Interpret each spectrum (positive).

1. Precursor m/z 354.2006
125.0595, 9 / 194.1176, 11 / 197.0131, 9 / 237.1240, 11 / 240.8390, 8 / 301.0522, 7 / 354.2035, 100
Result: No confident match or formula. It comes off at 2.1 min.

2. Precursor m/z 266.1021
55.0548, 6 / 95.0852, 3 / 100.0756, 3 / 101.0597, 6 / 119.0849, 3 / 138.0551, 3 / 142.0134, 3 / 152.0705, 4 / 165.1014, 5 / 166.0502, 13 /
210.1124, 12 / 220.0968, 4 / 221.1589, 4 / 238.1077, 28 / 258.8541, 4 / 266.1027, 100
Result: The ion is C13H16NO5+. (p = 0.92). It comes off at 2.9 min.

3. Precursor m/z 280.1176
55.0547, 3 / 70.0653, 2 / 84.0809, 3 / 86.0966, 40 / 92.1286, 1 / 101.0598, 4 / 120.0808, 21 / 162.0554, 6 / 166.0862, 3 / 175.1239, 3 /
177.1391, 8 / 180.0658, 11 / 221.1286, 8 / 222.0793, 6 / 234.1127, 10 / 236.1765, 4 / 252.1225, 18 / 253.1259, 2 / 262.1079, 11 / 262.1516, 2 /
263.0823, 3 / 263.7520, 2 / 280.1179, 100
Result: The ion is C14H18NO5+. (p = 0.98). It comes off at 2.7 min.

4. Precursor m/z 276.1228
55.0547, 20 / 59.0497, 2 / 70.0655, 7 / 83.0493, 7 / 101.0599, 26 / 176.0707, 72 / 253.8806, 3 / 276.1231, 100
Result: Peaks explained: 176.0707 C10H10NO2+, 101.0599 C5H9O2+, 83.0493 C5H7O+, 55.0547 C4H7+. The ion is C15H18NO4+. (p = 0.99). It comes off at 2.3 min.

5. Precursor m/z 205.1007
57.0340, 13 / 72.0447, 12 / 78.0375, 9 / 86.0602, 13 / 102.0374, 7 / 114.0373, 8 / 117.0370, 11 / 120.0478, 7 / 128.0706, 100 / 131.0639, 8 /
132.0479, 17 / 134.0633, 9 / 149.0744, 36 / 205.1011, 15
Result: Likely formula C8H16N2O2S ([M+H]+, ion C8H17N2O2S+). Class: Carboxylic acids and derivatives. (p = 0.95). It comes off at 2.9 min.
Chance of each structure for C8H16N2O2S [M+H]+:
CCC(=O)NCCC(=O)NCCS (in silico): 0.10
not listed: 0.90

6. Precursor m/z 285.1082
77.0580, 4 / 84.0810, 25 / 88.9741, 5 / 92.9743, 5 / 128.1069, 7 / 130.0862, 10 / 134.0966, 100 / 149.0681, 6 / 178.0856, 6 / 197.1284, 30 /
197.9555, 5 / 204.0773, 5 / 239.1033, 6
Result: Main product ions: 197.1284 C10H17N2O2+, 134.0966 C9H12N+. Formula only (level 4): C12H16N2O6, [M+H]+. It comes off at 1.9 min.

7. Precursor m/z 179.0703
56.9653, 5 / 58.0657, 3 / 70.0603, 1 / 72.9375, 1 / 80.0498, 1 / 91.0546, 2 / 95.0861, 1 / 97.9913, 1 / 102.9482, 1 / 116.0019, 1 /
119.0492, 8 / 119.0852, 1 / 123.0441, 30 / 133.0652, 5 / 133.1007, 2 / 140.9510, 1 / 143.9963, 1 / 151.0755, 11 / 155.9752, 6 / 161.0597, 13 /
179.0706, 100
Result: Likely formula C10H10O3 ([M+H]+, ion C10H11O3+). (p = 0.92). It comes off at 2.3 min.
Chance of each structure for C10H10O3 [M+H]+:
5,6-dihydroxy-2-methyl-2,3-dihydroinden-1-one, CC1Cc2cc(O)c(O)cc2C1=O: 0.17
3-(3,4-dihydroxyphenyl)-2-methylprop-2-enal, CC(C=O)=Cc1ccc(O)c(O)c1: 0.04
6,7-dihydroxy-3,4-dihydro-2H-naphthalen-1-one, O=C1CCCc2cc(O)c(O)cc21: 0.03
not listed: 0.76

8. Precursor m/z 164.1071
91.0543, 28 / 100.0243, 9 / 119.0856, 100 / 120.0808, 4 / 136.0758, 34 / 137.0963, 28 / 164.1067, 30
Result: Assigned ions: 136.0758 C8H10NO+, 119.0856 C9H11+. The ion is C10H14NO+. (p = 0.95). It comes off at 2.8 min.

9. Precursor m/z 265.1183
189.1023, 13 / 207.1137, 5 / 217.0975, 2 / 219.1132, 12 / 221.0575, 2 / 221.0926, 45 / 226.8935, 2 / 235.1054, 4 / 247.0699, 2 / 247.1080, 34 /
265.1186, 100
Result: Tentative composition C13H17N2O4+. Another ion of the same compound would help confirm this. (p = 0.79). It comes off at 2.1 min.

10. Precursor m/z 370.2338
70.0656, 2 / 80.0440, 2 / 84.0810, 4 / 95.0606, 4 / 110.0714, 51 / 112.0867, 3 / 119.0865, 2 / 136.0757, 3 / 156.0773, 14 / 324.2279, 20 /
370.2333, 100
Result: Main product ions: 324.2279 C17H30N3O3+, 156.0773 C6H10N3O2+, 110.0714 C5H8N3+, 95.0606 C5H7N2+. Tentative composition C18H32N3O5+. Class: Carboxylic acids and derivatives. (p = 0.84). It comes off at 2.6 min.

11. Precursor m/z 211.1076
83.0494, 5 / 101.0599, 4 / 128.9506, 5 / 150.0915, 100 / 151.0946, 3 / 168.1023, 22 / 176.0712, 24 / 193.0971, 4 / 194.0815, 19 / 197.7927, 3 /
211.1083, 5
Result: Likely formula C10H14N2O3 ([M+H]+, ion C10H15N2O3+). (p = 0.98). It comes off at 2.0 min.
Chance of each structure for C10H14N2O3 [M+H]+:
NC(=O)c1ccn(CCCCC(=O)O)c1 (in silico): 0.10
not listed: 0.90

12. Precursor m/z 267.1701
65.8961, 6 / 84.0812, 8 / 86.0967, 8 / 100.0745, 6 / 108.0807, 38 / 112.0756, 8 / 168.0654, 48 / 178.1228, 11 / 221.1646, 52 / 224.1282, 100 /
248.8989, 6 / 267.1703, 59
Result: Fragment formulas: 224.1282 C12H18NO3+, 221.1646 C13H21N2O+, 178.1228 C11H16NO+, 168.0654 C8H10NO3+, 112.0756 C6H10NO+, 108.0807 C7H10N+. The ion is C14H23N2O3+. Class: Carboxylic acids and derivatives. (p = 0.99). It comes off at 2.6 min.

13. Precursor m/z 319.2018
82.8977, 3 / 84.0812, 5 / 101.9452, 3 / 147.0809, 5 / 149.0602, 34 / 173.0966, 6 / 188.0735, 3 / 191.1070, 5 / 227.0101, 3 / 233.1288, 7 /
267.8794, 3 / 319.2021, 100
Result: The ion is C18H27N2O3+. (p = 0.94). It comes off at 2.6 min.

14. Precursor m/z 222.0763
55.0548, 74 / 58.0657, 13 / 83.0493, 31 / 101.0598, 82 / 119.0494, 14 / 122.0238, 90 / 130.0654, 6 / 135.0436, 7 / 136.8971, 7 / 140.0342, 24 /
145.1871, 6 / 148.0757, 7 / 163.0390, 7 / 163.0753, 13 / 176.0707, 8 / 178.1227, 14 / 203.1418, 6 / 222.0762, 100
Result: Tentative composition C11H12NO4+. Another ion of the same compound would help confirm this. (p = 0.87). It comes off at 2.3 min.

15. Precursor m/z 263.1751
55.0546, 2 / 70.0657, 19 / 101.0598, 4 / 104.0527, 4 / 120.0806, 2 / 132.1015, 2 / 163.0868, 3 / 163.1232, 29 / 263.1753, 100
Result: The ion is C15H23N2O2+. (p = 0.96). It comes off at 2.5 min.
Chance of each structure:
CN1CCCC1c1ccc[n+](CCCCC(=O)O)c1 as [M]+ (in silico): 0.10
5-hydroxy-1-(4-phenylpiperazin-1-yl)pentan-1-one, O=C(CCCCO)N1CCN(c2ccccc2)CC1 as [M+H]+: 0.05
O=C(CCCCO)N1CCCCC1c1cccnc1 as [M+H]+ (in silico): 0.03
not listed: 0.82

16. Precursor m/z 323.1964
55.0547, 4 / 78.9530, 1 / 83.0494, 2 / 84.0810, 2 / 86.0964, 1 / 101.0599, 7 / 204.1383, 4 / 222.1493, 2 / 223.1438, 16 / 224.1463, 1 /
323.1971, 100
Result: Fragments: 223.1438 C12H19N2O2+, 101.0599 C5H9O2+. Ion C17H27N2O4+; neutral C17H26N2O4, RDBE 6; structure open. It comes off at 2.8 min.

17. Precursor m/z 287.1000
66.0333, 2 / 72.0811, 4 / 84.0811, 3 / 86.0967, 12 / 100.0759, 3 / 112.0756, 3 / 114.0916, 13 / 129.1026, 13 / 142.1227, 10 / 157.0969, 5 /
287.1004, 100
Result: The ion is C13H16N2NaO4+. Another ion of the same compound would help confirm this. (p = 0.91). It comes off at 2.1 min.

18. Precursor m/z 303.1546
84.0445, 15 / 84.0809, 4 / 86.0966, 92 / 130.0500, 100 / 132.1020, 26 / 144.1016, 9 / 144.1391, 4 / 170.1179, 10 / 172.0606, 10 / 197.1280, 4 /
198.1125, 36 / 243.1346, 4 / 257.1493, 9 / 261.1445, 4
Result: Likely formula C13H22N2O6 ([M+H]+, ion C13H23N2O6+). Class: Carboxylic acids and derivatives. (p = 0.99). It comes off at 2.3 min.
Chance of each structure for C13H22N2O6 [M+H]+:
CC(=O)NC(CCC(=O)NC(CC(C)C)C(=O)O)C(=O)O (in silico): 0.19
not listed: 0.81

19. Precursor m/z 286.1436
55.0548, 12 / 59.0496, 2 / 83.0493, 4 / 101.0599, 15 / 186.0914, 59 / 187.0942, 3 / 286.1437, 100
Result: The ion is C17H20NO3+. (p = 1.00). It comes off at 2.2 min.

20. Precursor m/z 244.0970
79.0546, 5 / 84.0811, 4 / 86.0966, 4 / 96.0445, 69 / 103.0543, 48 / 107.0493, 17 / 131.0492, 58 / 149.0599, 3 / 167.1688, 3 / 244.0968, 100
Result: Assigned ions: 149.0599 C9H9O2+, 131.0492 C9H7O+, 107.0493 C7H7O+, 103.0543 C8H7+, 96.0445 C5H6NO+, 79.0546 C6H7+. The ion is C14H14NO3+. Class: Phenylpropanoic acids. (p = 0.94). It comes off at 2.2 min.
Chance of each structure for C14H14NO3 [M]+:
2-(3-hydroxypyridin-1-ium-1-yl)-3-phenylpropanoate, O=C(O)C(Cc1ccccc1)[n+]1cccc(O)c1: 0.30
not listed: 0.70

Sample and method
Source: Rattus norvegicus
Acquired on: Q Exactive
Preparation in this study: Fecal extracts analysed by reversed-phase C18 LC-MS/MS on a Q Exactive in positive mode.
Material: feces
Treatment: control diet
Data set: ONR Primary - Rat - fecal
Keywords: ONR, Stool, metabolomics, sleep, GNPS
MassIVE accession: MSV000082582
